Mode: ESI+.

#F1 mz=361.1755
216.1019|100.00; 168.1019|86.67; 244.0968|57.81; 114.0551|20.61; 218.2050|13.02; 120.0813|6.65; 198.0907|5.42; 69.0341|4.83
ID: Formula C19H24N2O5 ([M+H]+), rings plus double bonds: 9. No structure assigned. Retention 242 s.
Peaks:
- 69.0341: C4H5O+
- 114.0551: C5H8NO2+
- 120.0813: C8H10N+
- 168.1019: C9H14NO2+
- 216.1019: C13H14NO2+
- 244.0968: C14H14NO3+

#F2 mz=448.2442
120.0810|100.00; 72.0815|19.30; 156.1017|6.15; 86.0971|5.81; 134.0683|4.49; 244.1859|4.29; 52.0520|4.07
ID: Ion C23H34N3O6+, likely [M+H]+ of C23H33N3O6; structure open. (p = 0.97). Retention 260 s.
Peaks:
- 72.0815: C4H10N+
- 86.0971: C5H12N+
- 120.0810: C8H10N+
- 156.1017: C8H14NO2+

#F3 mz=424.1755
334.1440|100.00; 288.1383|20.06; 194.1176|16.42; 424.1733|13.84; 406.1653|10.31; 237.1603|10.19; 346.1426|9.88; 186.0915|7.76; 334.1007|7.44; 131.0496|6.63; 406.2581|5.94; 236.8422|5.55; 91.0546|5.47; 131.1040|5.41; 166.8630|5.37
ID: Ion C24H26NO6+, likely [M+H]+ of C24H25NO6; structure open. (p = 0.71). Retention 260 s.
Peaks:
- 91.0546: C7H7+
- 131.0496: C9H7O+
- 186.0915: C12H12NO+
- 194.1176: C11H16NO2+
- 288.1383: C20H18NO+
- 334.1440: C21H20NO3+
- 406.1653: C24H24NO5+
- 424.1733: C24H26NO6+ precursor

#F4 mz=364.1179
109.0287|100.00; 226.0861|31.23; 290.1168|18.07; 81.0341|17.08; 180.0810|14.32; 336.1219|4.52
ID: Ion formula C21H18NO5+; adduct and structure open. (p = 0.97). Retention 260 s.
Peaks:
- 81.0341: C5H5O+
- 109.0287: C6H5O2+
- 180.0810: C13H10N+
- 226.0861: C14H12NO2+

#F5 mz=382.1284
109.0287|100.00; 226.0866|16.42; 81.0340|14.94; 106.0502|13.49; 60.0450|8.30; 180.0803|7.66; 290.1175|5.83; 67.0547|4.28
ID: Ion formula C21H20NO6+; adduct and structure open. Another ion of the same compound would help confirm this. (p = 0.93). Retention 261 s.
Peaks:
- 60.0450: C2H6NO+
- 67.0547: C5H7+
- 81.0340: C5H5O+
- 106.0502: C3H8NO3+
- 109.0287: C6H5O2+
- 180.0803: C13H10N+
- 226.0866: C14H12NO2+
- 290.1175: C19H16NO2+

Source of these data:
Listed for the study as a whole: Botrytis cinerea, Bacillus subtilis
MS platform: Q Exactive HF
Method: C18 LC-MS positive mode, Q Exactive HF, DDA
Study: Botrytis-Bacillus - Interaction
